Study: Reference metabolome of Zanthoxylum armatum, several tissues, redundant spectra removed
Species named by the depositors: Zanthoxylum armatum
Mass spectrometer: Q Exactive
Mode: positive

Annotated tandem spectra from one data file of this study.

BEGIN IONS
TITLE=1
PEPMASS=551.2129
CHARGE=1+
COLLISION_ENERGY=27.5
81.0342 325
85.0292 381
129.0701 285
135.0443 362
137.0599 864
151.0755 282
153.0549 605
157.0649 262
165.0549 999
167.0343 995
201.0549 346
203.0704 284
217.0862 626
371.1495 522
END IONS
The ion is C27H35O12+. (p = 1.00).
Fragment ions: 81.0342 C5H5O+; 85.0292 C4H5O2+; 129.0701 C10H9+; 135.0443 C8H7O2+; 137.0599 C8H9O2+; 151.0755 C9H11O2+; 153.0549 C8H9O3+; 157.0649 C11H9O+; 165.0549 C9H9O3+; 167.0343 C8H7O4+; 201.0549 C12H9O3+; 203.0704 C12H11O3+; 217.0862 C13H13O3+; 371.1495 C21H23O6+ (C6H12O6 lost)

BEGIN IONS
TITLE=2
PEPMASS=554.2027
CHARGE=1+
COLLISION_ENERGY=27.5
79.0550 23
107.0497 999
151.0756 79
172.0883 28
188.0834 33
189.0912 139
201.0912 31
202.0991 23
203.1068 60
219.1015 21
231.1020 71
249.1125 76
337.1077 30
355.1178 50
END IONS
Tentative composition C29H32NO10+. (p = 0.78).
Fragment ions: 107.0497 C7H7O+; 151.0756 C9H11O2+; 189.0912 C12H13O2+; 203.1068 C13H15O2+; 231.1020 C14H15O3+; 249.1125 C14H17O4+; 355.1178 C20H19O6+ (C9H13NO4 lost)

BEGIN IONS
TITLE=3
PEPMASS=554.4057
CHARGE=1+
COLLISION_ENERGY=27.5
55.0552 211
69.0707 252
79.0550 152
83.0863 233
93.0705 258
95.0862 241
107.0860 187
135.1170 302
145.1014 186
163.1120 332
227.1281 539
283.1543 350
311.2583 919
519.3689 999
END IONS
Ion C31H56NO7+, likely [M+NH4]+ of C31H52O7; structure open. Likely class: Glycerolipids. (p = 0.95).
Fragment ions: 55.0552 C4H7+; 69.0707 C5H9+; 79.0550 C6H7+; 83.0863 C6H11+; 93.0705 C7H9+; 95.0862 C7H11+; 107.0860 C8H11+; 135.1170 C10H15+; 145.1014 C11H13+; 163.1120 C11H15O+; 227.1281 C12H19O4+; 283.1543 C15H23O5+; 311.2583 C19H35O3+; 519.3689 C31H51O6+ (H2O + NH3 lost)

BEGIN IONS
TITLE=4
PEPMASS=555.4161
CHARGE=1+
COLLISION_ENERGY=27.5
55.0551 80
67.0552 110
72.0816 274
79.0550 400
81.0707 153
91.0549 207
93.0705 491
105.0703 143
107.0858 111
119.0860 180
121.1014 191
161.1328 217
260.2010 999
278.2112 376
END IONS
The ion is C34H55N2O4+. (p = 0.99).
Fragment ions: 55.0551 C4H7+; 67.0552 C5H7+; 72.0816 C4H10N+; 79.0550 C6H7+; 81.0707 C6H9+; 91.0549 C7H7+; 93.0705 C7H9+; 105.0703 C8H9+; 107.0858 C8H11+; 119.0860 C9H11+; 121.1014 C9H13+; 161.1328 C12H17+; 260.2010 C17H26NO+; 278.2112 C17H28NO2+

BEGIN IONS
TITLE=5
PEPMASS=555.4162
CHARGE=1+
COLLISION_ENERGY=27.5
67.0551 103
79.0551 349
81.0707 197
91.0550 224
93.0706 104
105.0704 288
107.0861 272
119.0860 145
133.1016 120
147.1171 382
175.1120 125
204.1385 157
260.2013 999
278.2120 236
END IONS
The ion is C34H55N2O4+. (p = 0.99).
Fragment ions: 67.0551 C5H7+; 79.0551 C6H7+; 81.0707 C6H9+; 91.0550 C7H7+; 93.0706 C7H9+; 105.0704 C8H9+; 107.0861 C8H11+; 119.0860 C9H11+; 133.1016 C10H13+; 147.1171 C11H15+; 175.1120 C12H15O+; 204.1385 C13H18NO+; 260.2013 C17H26NO+; 278.2120 C17H28NO2+

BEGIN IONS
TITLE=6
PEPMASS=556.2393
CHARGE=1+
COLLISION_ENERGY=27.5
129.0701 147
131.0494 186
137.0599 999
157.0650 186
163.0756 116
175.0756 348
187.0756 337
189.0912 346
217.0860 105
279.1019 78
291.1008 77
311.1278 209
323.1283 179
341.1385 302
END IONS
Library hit: COc1cc(C(O)C2COC(c3ccc(OC4OC(CO)C(O)C(O)C4O)c(OC)c3)C2CO)ccc1O; C26H34O12; [M+NH4]+. Isomers are not excluded. Class: Lignan glycosides.
Fragment ions: 129.0701 C10H9+; 131.0494 C9H7O+; 137.0599 C8H9O2+; 157.0650 C11H9O+; 163.0756 C10H11O2+; 175.0756 C11H11O2+; 187.0756 C12H11O2+; 189.0912 C12H13O2+; 217.0860 C13H13O3+; 279.1019 C18H15O3+

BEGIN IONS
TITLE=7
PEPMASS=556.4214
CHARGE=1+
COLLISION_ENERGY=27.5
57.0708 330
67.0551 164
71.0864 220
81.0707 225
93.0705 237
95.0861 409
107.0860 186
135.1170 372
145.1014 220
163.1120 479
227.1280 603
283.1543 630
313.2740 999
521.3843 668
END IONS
Ion C31H58NO7+, likely [M+NH4]+ of C31H54O7; structure open. Likely class: Glycerolipids. (p = 0.98).
Fragment ions: 57.0708 C4H9+; 67.0551 C5H7+; 71.0864 C5H11+; 81.0707 C6H9+; 93.0705 C7H9+; 95.0861 C7H11+; 107.0860 C8H11+; 135.1170 C10H15+; 145.1014 C11H13+; 163.1120 C11H15O+; 227.1280 C12H19O4+; 283.1543 C15H23O5+; 313.2740 C19H37O3+; 521.3843 C31H53O6+ (H2O + NH3 lost)

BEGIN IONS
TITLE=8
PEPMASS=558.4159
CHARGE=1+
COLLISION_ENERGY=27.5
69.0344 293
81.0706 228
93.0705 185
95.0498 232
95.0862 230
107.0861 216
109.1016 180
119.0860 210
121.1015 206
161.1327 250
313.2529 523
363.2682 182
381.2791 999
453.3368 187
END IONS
The ion is C34H56NO5+. (p = 0.99).
Fragment ions: 69.0344 C4H5O+; 81.0706 C6H9+; 93.0705 C7H9+; 95.0498 C6H7O+; 95.0862 C7H11+; 107.0861 C8H11+; 109.1016 C8H13+; 119.0860 C9H11+; 121.1015 C9H13+; 161.1327 C12H17+; 313.2529 C22H33O+; 381.2791 C26H37O2+ (C8H19NO3 lost); 453.3368 C30H45O3+ (C4H11NO2 lost)

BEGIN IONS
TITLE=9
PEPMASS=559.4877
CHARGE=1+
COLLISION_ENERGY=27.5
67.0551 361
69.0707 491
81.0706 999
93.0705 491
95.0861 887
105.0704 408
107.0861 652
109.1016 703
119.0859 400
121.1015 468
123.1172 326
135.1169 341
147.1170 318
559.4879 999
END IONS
C40H63O+ fits the precursor and fragments; [M+H]+ of C40H62O. Structure not assigned.
Fragment ions: 67.0551 C5H7+; 69.0707 C5H9+; 81.0706 C6H9+; 93.0705 C7H9+; 95.0861 C7H11+; 105.0704 C8H9+; 107.0861 C8H11+; 109.1016 C8H13+; 119.0859 C9H11+; 121.1015 C9H13+; 123.1172 C9H15+; 135.1169 C10H15+; 147.1170 C11H15+; 559.4879 C40H63O+ (precursor)

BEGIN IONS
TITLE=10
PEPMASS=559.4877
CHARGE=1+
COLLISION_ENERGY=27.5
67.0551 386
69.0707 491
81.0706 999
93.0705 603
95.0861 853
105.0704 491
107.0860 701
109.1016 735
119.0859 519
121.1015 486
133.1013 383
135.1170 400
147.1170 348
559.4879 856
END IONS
Formula C40H62O ([M+H]+), rings plus double bonds: 10. No structure assigned.
Fragment ions: 67.0551 C5H7+; 69.0707 C5H9+; 81.0706 C6H9+; 93.0705 C7H9+; 95.0861 C7H11+; 105.0704 C8H9+; 107.0860 C8H11+; 109.1016 C8H13+; 119.0859 C9H11+; 121.1015 C9H13+; 133.1013 C10H13+; 135.1170 C10H15+; 147.1170 C11H15+; 559.4879 C40H63O+ (precursor)

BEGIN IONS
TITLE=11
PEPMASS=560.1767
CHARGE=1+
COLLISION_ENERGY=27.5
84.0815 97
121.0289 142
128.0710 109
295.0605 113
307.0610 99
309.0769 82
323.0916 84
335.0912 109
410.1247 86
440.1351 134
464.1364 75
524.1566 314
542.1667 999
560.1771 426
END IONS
Ion C27H30NO12+, likely [M+H]+ of C27H29NO12; structure open. (p = 0.95).
Fragment ions: 84.0815 C5H10N+; 121.0289 C7H5O2+; 128.0710 C6H10NO2+; 295.0605 C17H11O5+; 307.0610 C18H11O5+; 309.0769 C18H13O5+; 323.0916 C19H15O5+; 335.0912 C20H15O5+; 410.1247 C22H20NO7+ (C5H10O5 lost); 440.1351 C23H22NO8+ (C4H8O4 lost); 464.1364 C25H22NO8+ (C2H8O4 lost); 524.1566 C27H26NO10+ (2 H2O lost); 542.1667 C27H28NO11+ (H2O lost); 560.1771 C27H30NO12+ (precursor)

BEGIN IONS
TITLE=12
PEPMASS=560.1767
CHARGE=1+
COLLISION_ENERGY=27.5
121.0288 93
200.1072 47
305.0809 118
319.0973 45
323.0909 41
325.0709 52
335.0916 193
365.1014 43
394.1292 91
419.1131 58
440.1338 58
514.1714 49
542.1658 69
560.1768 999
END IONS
Ion C27H30NO12+, likely [M+H]+ of C27H29NO12; structure open. (p = 0.98).
Fragment ions: 121.0288 C7H5O2+; 200.1072 C13H14NO+; 305.0809 C19H13O4+; 319.0973 C20H15O4+; 325.0709 C18H13O6+; 335.0916 C20H15O5+; 394.1292 C22H20NO6+ (C5H10O6 lost); 419.1131 C24H19O7+ (C3H11NO5 lost); 440.1338 C23H22NO8+ (C4H8O4 lost); 514.1714 C26H28NO10+ (CH2O2 lost); 542.1658 C27H28NO11+ (H2O lost); 560.1768 C27H30NO12+ (precursor)

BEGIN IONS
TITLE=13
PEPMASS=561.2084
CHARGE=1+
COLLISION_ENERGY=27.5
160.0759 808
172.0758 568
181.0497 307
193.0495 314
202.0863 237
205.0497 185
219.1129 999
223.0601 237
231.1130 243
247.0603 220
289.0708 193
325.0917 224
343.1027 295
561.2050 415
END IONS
Ion C27H33N2O11+, likely [M+H]+ of C27H32N2O11; structure open. (p = 0.97).
Fragment ions: 160.0759 C10H10NO+; 172.0758 C11H10NO+; 181.0497 C9H9O4+; 193.0495 C10H9O4+; 202.0863 C12H12NO2+; 205.0497 C11H9O4+; 219.1129 C12H15N2O2+; 223.0601 C11H11O5+; 231.1130 C13H15N2O2+; 247.0603 C13H11O5+; 289.0708 C15H13O6+; 325.0917 C15H17O8+; 343.1027 C15H19O9+; 561.2050 C27H33N2O11+ (precursor)

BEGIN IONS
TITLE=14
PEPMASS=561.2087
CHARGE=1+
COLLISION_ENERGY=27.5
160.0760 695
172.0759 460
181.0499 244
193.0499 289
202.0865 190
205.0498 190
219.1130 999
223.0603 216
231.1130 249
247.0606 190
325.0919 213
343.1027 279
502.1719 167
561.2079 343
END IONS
Ion C27H33N2O11+, likely [M+H]+ of C27H32N2O11; structure open. (p = 0.97).
Fragment ions: 160.0760 C10H10NO+; 172.0759 C11H10NO+; 181.0499 C9H9O4+; 193.0499 C10H9O4+; 202.0865 C12H12NO2+; 205.0498 C11H9O4+; 219.1130 C12H15N2O2+; 223.0603 C11H11O5+; 231.1130 C13H15N2O2+; 247.0606 C13H11O5+; 325.0919 C15H17O8+; 343.1027 C15H19O9+; 502.1719 C25H28NO10+ (C2H5NO lost); 561.2079 C27H33N2O11+ (precursor)

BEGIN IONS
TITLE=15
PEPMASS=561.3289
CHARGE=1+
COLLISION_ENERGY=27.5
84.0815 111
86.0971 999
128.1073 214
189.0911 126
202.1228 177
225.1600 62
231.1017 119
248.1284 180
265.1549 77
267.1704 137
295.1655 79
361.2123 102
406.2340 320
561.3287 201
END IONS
Ion C29H45N4O7+, likely [M+H]+ of C29H44N4O7; structure open. Likely class: Carboxylic acids and derivatives. (p = 0.97).
Fragment ions: 84.0815 C5H10N+; 86.0971 C5H12N+; 128.1073 C7H14NO+; 189.0911 C12H13O2+; 202.1228 C13H16NO+; 225.1600 C12H21N2O2+; 231.1017 C14H15O3+; 248.1284 C14H18NO3+; 265.1549 C14H21N2O3+; 267.1704 C14H23N2O3+; 295.1655 C15H23N2O4+; 361.2123 C20H29N2O4+; 406.2340 C21H32N3O5+ (C8H13NO2 lost); 561.3287 C29H45N4O7+ (precursor)

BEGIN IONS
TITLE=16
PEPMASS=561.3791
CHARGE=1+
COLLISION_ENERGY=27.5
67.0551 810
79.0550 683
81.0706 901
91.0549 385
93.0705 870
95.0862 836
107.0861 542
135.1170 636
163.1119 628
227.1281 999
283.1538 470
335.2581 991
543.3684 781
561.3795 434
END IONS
The ion is C33H53O7+. (p = 0.96).
Fragment ions: 67.0551 C5H7+; 79.0550 C6H7+; 81.0706 C6H9+; 91.0549 C7H7+; 93.0705 C7H9+; 95.0862 C7H11+; 107.0861 C8H11+; 135.1170 C10H15+; 163.1119 C11H15O+; 227.1281 C12H19O4+; 283.1538 C15H23O5+; 335.2581 C21H35O3+; 543.3684 C33H51O6+ (H2O lost); 561.3795 C33H53O7+ (precursor)

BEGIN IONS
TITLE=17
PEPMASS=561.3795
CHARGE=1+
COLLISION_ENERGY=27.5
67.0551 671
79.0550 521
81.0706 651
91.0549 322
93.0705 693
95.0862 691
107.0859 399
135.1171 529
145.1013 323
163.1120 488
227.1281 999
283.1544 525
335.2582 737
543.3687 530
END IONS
The ion is C33H53O7+. (p = 0.96).
Fragment ions: 67.0551 C5H7+; 79.0550 C6H7+; 81.0706 C6H9+; 91.0549 C7H7+; 93.0705 C7H9+; 95.0862 C7H11+; 107.0859 C8H11+; 135.1171 C10H15+; 145.1013 C11H13+; 163.1120 C11H15O+; 227.1281 C12H19O4+; 283.1544 C15H23O5+; 335.2582 C21H35O3+; 543.3687 C33H51O6+ (H2O lost)

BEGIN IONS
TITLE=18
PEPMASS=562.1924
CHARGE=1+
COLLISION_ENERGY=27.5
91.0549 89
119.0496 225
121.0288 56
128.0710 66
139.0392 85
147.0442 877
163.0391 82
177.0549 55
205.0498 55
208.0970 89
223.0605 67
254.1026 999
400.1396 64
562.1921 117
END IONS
The ion is C27H32NO12+. (p = 0.99).
Fragment ions: 91.0549 C7H7+; 119.0496 C8H7O+; 121.0288 C7H5O2+; 128.0710 C6H10NO2+; 139.0392 C7H7O3+; 147.0442 C9H7O2+; 163.0391 C9H7O3+; 177.0549 C10H9O3+; 205.0498 C11H9O4+; 208.0970 C11H14NO3+; 223.0605 C11H11O5+; 254.1026 C12H16NO5+; 400.1396 C21H22NO7+ (C6H10O5 lost); 562.1921 C27H32NO12+ (precursor)

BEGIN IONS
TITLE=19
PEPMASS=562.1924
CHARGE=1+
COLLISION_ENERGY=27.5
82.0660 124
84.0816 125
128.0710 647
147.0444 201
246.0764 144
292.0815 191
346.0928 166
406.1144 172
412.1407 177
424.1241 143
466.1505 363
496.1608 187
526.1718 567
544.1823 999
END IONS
The ion is C27H32NO12+. (p = 0.99).
Fragment ions: 82.0660 C5H8N+; 84.0816 C5H10N+; 128.0710 C6H10NO2+; 147.0444 C9H7O2+; 246.0764 C13H12NO4+; 292.0815 C14H14NO6+; 346.0928 C17H16NO7+; 406.1144 C19H20NO9+ (C8H12O3 lost); 412.1407 C22H22NO7+ (C5H10O5 lost); 424.1241 C19H22NO10+ (C8H10O2 lost); 466.1505 C25H24NO8+ (C2H8O4 lost); 496.1608 C26H26NO9+ (CH6O3 lost); 526.1718 C27H28NO10+ (2 H2O lost); 544.1823 C27H30NO11+ (H2O lost)

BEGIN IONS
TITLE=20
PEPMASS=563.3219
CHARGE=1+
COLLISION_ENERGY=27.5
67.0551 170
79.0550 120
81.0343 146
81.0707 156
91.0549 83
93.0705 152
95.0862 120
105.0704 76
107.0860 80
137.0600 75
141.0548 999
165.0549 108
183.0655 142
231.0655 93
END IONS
The ion is C31H47O9+. (p = 0.98).
Fragment ions: 67.0551 C5H7+; 79.0550 C6H7+; 81.0343 C5H5O+; 81.0707 C6H9+; 91.0549 C7H7+; 93.0705 C7H9+; 95.0862 C7H11+; 105.0704 C8H9+; 107.0860 C8H11+; 137.0600 C8H9O2+; 141.0548 C7H9O3+; 165.0549 C9H9O3+; 183.0655 C9H11O4+; 231.0655 C13H11O4+

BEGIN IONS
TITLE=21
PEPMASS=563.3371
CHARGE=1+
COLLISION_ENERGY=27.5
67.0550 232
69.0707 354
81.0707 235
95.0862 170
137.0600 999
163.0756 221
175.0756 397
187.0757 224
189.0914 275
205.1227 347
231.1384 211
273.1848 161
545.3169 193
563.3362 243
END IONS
The ion is C35H47O6+. (p = 0.92).
Fragment ions: 67.0550 C5H7+; 69.0707 C5H9+; 81.0707 C6H9+; 95.0862 C7H11+; 137.0600 C8H9O2+; 163.0756 C10H11O2+; 175.0756 C11H11O2+; 187.0757 C12H11O2+; 189.0914 C12H13O2+; 205.1227 C13H17O2+; 231.1384 C15H19O2+; 273.1848 C18H25O2+; 563.3362 C35H47O6+ (precursor)

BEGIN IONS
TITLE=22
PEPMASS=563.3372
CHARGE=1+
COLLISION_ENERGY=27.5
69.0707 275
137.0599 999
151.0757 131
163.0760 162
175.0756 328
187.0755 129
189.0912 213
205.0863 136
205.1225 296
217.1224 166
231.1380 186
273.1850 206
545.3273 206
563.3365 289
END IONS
The ion is C35H47O6+. (p = 0.92).
Fragment ions: 69.0707 C5H9+; 137.0599 C8H9O2+; 151.0757 C9H11O2+; 163.0760 C10H11O2+; 175.0756 C11H11O2+; 187.0755 C12H11O2+; 189.0912 C12H13O2+; 205.0863 C12H13O3+; 205.1225 C13H17O2+; 217.1224 C14H17O2+; 231.1380 C15H19O2+; 273.1850 C18H25O2+; 545.3273 C35H45O5+ (H2O lost); 563.3365 C35H47O6+ (precursor)

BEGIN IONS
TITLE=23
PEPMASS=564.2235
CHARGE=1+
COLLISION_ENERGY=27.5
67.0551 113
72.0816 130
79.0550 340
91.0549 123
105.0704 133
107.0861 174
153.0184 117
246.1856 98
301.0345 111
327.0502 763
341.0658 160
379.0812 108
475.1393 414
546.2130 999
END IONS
Tentative composition C31H34NO9+. (p = 0.76).
Fragment ions: 67.0551 C5H7+; 72.0816 C4H10N+; 79.0550 C6H7+; 91.0549 C7H7+; 105.0704 C8H9+; 107.0861 C8H11+; 153.0184 C7H5O4+; 246.1856 C16H24NO+; 301.0345 C15H9O7+; 327.0502 C17H11O7+; 341.0658 C18H13O7+; 379.0812 C21H15O7+ (C10H19NO2 lost); 475.1393 C27H23O8+ (C4H11NO lost); 546.2130 C31H32NO8+ (H2O lost)

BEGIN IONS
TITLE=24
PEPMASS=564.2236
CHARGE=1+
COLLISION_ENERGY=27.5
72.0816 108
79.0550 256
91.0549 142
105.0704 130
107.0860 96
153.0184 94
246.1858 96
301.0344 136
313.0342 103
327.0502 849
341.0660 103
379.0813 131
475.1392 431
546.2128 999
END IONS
Tentative composition C31H34NO9+. (p = 0.76).
Fragment ions: 72.0816 C4H10N+; 79.0550 C6H7+; 91.0549 C7H7+; 105.0704 C8H9+; 107.0860 C8H11+; 153.0184 C7H5O4+; 246.1858 C16H24NO+; 301.0344 C15H9O7+; 313.0342 C16H9O7+; 327.0502 C17H11O7+; 341.0660 C18H13O7+; 379.0813 C21H15O7+ (C10H19NO2 lost); 475.1392 C27H23O8+ (C4H11NO lost); 546.2128 C31H32NO8+ (H2O lost)

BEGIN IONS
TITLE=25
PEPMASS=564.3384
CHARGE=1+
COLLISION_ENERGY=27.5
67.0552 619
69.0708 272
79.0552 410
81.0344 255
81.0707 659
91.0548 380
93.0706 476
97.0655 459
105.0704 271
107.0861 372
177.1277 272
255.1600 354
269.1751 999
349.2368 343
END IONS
Ion C27H50NO11+, likely [M+NH4]+ of C27H46O11; structure open. (p = 0.94).
Fragment ions: 67.0552 C5H7+; 69.0708 C5H9+; 79.0552 C6H7+; 81.0344 C5H5O+; 81.0707 C6H9+; 91.0548 C7H7+; 93.0706 C7H9+; 97.0655 C6H9O+; 105.0704 C8H9+; 107.0861 C8H11+; 177.1277 C12H17O+; 255.1600 C14H23O4+; 269.1751 C15H25O4+

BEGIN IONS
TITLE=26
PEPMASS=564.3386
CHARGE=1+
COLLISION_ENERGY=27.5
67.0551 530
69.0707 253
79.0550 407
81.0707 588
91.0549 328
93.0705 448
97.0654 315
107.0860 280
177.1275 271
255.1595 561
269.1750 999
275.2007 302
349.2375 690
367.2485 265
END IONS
Ion C27H50NO11+, likely [M+NH4]+ of C27H46O11; structure open. (p = 0.95).
Fragment ions: 67.0551 C5H7+; 69.0707 C5H9+; 79.0550 C6H7+; 81.0707 C6H9+; 91.0549 C7H7+; 93.0705 C7H9+; 97.0654 C6H9O+; 107.0860 C8H11+; 177.1275 C12H17O+; 255.1595 C14H23O4+; 269.1750 C15H25O4+; 275.2007 C18H27O2+; 367.2485 C21H35O5+ (C6H15NO6 lost)

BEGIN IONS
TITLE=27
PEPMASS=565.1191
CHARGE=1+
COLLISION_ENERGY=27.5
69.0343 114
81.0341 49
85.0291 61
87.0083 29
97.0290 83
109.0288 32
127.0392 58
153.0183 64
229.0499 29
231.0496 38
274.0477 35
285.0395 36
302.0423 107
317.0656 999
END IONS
[M+H]+ of C25H24O15: Isorhamnetin 3-(6''-malonylglucoside), COc1cc(-c2oc3cc(O)cc(O)c3c(=O)c2OC2OC(COC(=O)CC(=O)O)C(O)C(O)C2O)ccc1O, or an isomer much like it. Likely class: Flavonoids. (p = 0.91).
Fragment ions: 69.0343 C4H5O+; 81.0341 C5H5O+; 85.0291 C4H5O2+; 97.0290 C5H5O2+; 127.0392 C6H7O3+; 153.0183 C7H5O4+; 302.0423 C15H10O7+•; 317.0656 C16H13O7+
Structure candidates for C25H24O15 [M+H]+, most likely first: Isorhamnetin 3-(6''-malonylglucoside), COc1cc(-c2oc3cc(O)cc(O)c3c(=O)c2OC2OC(COC(=O)CC(=O)O)C(O)C(O)C2O)ccc1O (0.48); not listed (0.52)

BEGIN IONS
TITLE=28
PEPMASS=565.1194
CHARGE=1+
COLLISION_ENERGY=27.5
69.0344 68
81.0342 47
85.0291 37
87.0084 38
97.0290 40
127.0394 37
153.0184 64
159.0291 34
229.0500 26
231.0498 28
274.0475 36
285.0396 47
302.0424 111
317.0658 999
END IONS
[M+H]+ of C25H24O15: Isorhamnetin 3-(6''-malonylglucoside), COc1cc(-c2oc3cc(O)cc(O)c3c(=O)c2OC2OC(COC(=O)CC(=O)O)C(O)C(O)C2O)ccc1O, or an isomer much like it. (p = 0.91).
Fragment ions: 69.0344 C4H5O+; 81.0342 C5H5O+; 97.0290 C5H5O2+; 153.0184 C7H5O4+; 285.0396 C15H9O6+; 302.0424 C15H10O7+•; 317.0658 C16H13O7+
Structure candidates for C25H24O15 [M+H]+, most likely first: Isorhamnetin 3-(6''-malonylglucoside), COc1cc(-c2oc3cc(O)cc(O)c3c(=O)c2OC2OC(COC(=O)CC(=O)O)C(O)C(O)C2O)ccc1O (0.48); not listed (0.52)

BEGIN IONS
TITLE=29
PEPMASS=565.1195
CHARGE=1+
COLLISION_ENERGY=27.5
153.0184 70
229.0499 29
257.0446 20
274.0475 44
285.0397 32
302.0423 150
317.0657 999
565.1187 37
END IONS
Ion C25H25O15+, likely [M+H]+ of C25H24O15; structure open. Likely class: Flavonoids. (p = 0.93).
Fragment ions: 153.0184 C7H5O4+; 302.0423 C15H10O7+•; 317.0657 C16H13O7+; 565.1187 C25H25O15+ (precursor)

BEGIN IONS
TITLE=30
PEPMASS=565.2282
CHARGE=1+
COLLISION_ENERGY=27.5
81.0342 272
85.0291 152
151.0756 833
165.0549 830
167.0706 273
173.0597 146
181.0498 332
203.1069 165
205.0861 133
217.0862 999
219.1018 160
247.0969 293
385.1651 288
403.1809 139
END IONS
The ion is best explained as C28H37O12+.
Fragment ions: 81.0342 C5H5O+; 85.0291 C4H5O2+; 151.0756 C9H11O2+; 165.0549 C9H9O3+; 167.0706 C9H11O3+; 173.0597 C11H9O2+; 181.0498 C9H9O4+; 203.1069 C13H15O2+; 205.0861 C12H13O3+; 217.0862 C13H13O3+; 219.1018 C13H15O3+; 247.0969 C14H15O4+; 385.1651 C22H25O6+ (C6H12O6 lost)

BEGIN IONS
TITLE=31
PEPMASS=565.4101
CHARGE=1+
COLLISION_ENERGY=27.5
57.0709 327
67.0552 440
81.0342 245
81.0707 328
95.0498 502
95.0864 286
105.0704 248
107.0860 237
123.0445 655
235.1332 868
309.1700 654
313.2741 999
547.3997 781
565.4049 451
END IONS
Formula C33H56O7 ([M+H]+), rings plus double bonds: 6. No structure assigned.
Fragment ions: 57.0709 C4H9+; 67.0552 C5H7+; 81.0342 C5H5O+; 81.0707 C6H9+; 95.0498 C6H7O+; 95.0864 C7H11+; 105.0704 C8H9+; 107.0860 C8H11+; 123.0445 C7H7O2+; 235.1332 C14H19O3+; 309.1700 C17H25O5+; 313.2741 C19H37O3+; 547.3997 C33H55O6+ (H2O lost); 565.4049 C33H57O7+ (precursor)

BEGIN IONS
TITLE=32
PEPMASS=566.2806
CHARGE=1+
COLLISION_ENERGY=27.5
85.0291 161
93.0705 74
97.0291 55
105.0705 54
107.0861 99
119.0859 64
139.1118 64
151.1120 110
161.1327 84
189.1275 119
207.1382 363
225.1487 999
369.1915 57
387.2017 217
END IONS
Ion C25H44NO13+, likely [M+NH4]+ of C25H40O13; structure open. (p = 0.97).
Fragment ions: 85.0291 C4H5O2+; 93.0705 C7H9+; 97.0291 C5H5O2+; 105.0705 C8H9+; 107.0861 C8H11+; 119.0859 C9H11+; 139.1118 C9H15O+; 151.1120 C10H15O+; 161.1327 C12H17+; 189.1275 C13H17O+; 207.1382 C13H19O2+; 225.1487 C13H21O3+; 369.1915 C19H29O7+ (C6H15NO6 lost); 387.2017 C19H31O8+ (C6H13NO5 lost)

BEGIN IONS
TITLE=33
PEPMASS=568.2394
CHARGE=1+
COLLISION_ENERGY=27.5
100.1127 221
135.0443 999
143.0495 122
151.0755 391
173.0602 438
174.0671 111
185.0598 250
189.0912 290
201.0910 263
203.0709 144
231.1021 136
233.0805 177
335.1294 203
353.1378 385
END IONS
The ion is C27H38NO12+. (p = 0.99).
Fragment ions: 135.0443 C8H7O2+; 143.0495 C10H7O+; 151.0755 C9H11O2+; 173.0602 C11H9O2+; 174.0671 C11H10O2+•; 185.0598 C12H9O2+; 189.0912 C12H13O2+; 201.0910 C13H13O2+; 203.0709 C12H11O3+; 231.1021 C14H15O3+; 233.0805 C13H13O4+
